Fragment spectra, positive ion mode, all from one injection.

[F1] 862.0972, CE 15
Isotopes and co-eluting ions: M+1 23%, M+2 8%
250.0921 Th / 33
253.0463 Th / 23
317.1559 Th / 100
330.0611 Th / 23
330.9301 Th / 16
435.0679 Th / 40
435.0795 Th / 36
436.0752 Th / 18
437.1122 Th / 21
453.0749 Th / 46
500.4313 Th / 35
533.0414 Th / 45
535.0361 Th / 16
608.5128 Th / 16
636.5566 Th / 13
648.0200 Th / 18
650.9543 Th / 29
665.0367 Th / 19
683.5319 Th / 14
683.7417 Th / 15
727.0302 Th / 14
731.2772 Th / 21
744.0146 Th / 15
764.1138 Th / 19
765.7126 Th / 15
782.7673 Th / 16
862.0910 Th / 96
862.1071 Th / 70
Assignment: [M+K]+ of C24H40N7O17P3S: Propionyl-CoA, CCC(=O)SCCNC(=O)CCNC(=O)C(O)C(C)(C)COP(=O)(O)OP(=O)(O)OCC1OC(n2cnc3c(N)ncnc32)C(O)C1OP(=O)(O)O, or an isomer much like it. Likely class: Fatty Acyls. Another ion of the same compound would help confirm this. Elutes at 298 s.

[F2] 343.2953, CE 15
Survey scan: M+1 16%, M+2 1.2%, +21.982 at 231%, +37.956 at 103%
134.0812 Th / 3
183.1717 Th / 3
215.9799 Th / 2
228.1870 Th / 2
240.2324 Th / 100 "C15H30NO+"
240.7655 Th / 3
240.7963 Th / 4
241.2340 Th / 14
241.2424 Th / 4
242.2424 Th / 2
290.9691 Th / 2
Assignment: Ion formula C19H39N2O3+; adduct and structure open. Likely class: Carboxylic acids and derivatives. Elutes at 620 s.

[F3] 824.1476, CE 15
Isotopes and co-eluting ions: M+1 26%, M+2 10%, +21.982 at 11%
99.0554 Th / 3 "C4H7N2O+"
136.0622 Th / 9
159.0590 Th / 6 "C6H11N2OS+"
184.0965 Th / 3
215.0853 Th / 4
261.1271 Th / 3
317.1531 Th / 100
318.1560 Th / 14
319.1508 Th / 5
410.0251 Th / 3
428.0359 Th / 18
824.1479 Th / 29 "precursor"
Assignment: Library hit: Propionyl-CoA; C24H40N7O17P3S; [M+H]+; CCC(=O)SCCNC(=O)CCNC(=O)C(O)C(C)(C)COP(=O)(O)OP(=O)(O)OCC1OC(n2cnc3c(N)ncnc32)C(O)C1OP(=O)(O)O. Class: Lipids and lipid-like molecules / Fatty Acyls. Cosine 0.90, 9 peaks. Elutes at 300 s.

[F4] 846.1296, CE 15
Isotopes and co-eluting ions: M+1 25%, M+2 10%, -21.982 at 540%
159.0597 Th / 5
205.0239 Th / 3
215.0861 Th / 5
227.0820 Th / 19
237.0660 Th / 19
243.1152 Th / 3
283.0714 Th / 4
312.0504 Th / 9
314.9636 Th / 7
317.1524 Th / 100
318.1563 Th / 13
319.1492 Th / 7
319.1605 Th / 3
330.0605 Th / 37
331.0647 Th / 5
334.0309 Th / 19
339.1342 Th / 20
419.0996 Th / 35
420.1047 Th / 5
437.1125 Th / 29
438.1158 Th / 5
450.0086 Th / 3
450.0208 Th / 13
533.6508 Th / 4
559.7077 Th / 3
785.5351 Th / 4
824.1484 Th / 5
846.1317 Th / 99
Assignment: [M+Na]+ of C24H40N7O17P3S: Propionyl-CoA, CCC(=O)SCCNC(=O)CCNC(=O)C(O)C(C)(C)COP(=O)(O)OP(=O)(O)OCC1OC(n2cnc3c(N)ncnc32)C(O)C1OP(=O)(O)O, or an isomer much like it. Likely class: Fatty Acyls. Elutes at 303 s.
Structure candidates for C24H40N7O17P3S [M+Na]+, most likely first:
  Propionyl-CoA, CCC(=O)SCCNC(=O)CCNC(=O)C(O)C(C)(C)COP(=O)(O)OP(=O)(O)OCC1OC(n2cnc3c(N)ncnc32)C(O)C1OP(=O)(O)O, p=0.29
  CC(=O)CSCCNC(=O)CCNC(=O)C(O)C(C)(C)COP(=O)(O)OP(=O)(O)OCC1OC(n2cnc3c(N)ncnc32)C(O)C1OP(=O)(O)O, p=0.18
  CSC(=O)CCCNC(=O)CCNC(=O)C(O)C(C)(C)COP(=O)(O)OP(=O)(O)OCC1OC(n2cnc3c(N)ncnc32)C(O)C1OP(=O)(O)O, p=0.04
  none of these, p=0.49

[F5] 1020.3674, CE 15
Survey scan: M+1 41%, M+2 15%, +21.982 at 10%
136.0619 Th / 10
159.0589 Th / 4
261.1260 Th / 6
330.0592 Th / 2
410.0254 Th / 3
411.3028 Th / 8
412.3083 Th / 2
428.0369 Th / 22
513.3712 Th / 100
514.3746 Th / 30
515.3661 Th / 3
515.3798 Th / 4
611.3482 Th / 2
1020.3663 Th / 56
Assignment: Ion formula C38H69N7O17P3S+; adduct and structure open. Likely class: Fatty Acyls. Elutes at 699 s.

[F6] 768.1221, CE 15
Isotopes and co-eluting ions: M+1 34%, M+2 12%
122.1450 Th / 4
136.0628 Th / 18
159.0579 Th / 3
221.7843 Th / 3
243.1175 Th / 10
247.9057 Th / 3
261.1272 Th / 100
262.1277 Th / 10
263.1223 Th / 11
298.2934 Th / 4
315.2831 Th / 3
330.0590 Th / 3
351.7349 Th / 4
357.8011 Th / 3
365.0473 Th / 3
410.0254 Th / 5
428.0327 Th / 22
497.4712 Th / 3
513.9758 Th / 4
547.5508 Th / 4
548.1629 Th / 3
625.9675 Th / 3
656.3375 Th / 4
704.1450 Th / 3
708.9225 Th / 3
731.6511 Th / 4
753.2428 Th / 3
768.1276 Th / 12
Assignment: [M+H]+ of C21H36N7O16P3S: Coenzyme a, CC(C)(COP(=O)(O)OP(=O)(O)OCC1OC(n2cnc3c(N)ncnc32)C(O)C1OP(=O)(O)O)C(O)C(=O)NCCC(=O)NCCS, or an isomer much like it. Likely class: Purine nucleotides. Elutes at 696 s.
Structure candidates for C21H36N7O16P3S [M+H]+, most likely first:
  Coenzyme a, CC(C)(COP(=O)(O)OP(=O)(O)OCC1OC(n2cnc3c(N)ncnc32)C(O)C1OP(=O)(O)O)C(O)C(=O)NCCC(=O)NCCS, p=0.48
  none of these, p=0.52

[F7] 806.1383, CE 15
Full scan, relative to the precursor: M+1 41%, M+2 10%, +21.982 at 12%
99.0566 Th / 6 "C4H7N2O+"
124.0761 Th / 15
132.0503 Th / 4
136.0620 Th / 20
159.0586 Th / 4
159.1496 Th / 3
175.0522 Th / 9
188.0758 Th / 6
205.0974 Th / 3
215.0851 Th / 10
217.0740 Th / 8
243.1116 Th / 7
261.1334 Th / 7
262.1270 Th / 6
317.1528 Th / 100
318.1554 Th / 17
323.0872 Th / 6
341.0840 Th / 4
343.0856 Th / 3
410.0257 Th / 22
411.0251 Th / 3
411.0329 Th / 5
411.1598 Th / 2
589.7204 Th / 7
645.2424 Th / 3
650.4335 Th / 4
806.1364 Th / 6 "precursor"
806.1468 Th / 3
Assignment: [M+H-H2O]+ of C24H40N7O17P3S: Propionyl-CoA, CCC(=O)SCCNC(=O)CCNC(=O)C(O)C(C)(C)COP(=O)(O)OP(=O)(O)OCC1OC(n2cnc3c(N)ncnc32)C(O)C1OP(=O)(O)O, or an isomer much like it. Likely class: Fatty Acyls. Elutes at 308 s.
Structure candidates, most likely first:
  Propionyl-CoA, CCC(=O)SCCNC(=O)CCNC(=O)C(O)C(C)(C)COP(=O)(O)OP(=O)(O)OCC1OC(n2cnc3c(N)ncnc32)C(O)C1OP(=O)(O)O as [M+H-H2O]+, p=0.25
  CC#CSCCNC(=O)CCNC(=O)C(O)C(C)(C)COP(=O)(O)OP(=O)(O)OCC1OC(n2cnc3c(N)ncnc32)C(O)C1OP(=O)(O)O as [M+H]+, p=0.05
  CC(=O)CSCCNC(=O)CCNC(=O)C(O)C(C)(C)COP(=O)(O)OP(=O)(O)OCC1OC(n2cnc3c(N)ncnc32)C(O)C1OP(=O)(O)O as [M+H-H2O]+, p=0.03
  none of these, p=0.67

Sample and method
Acquired on: Waters SYNAPT G2-S
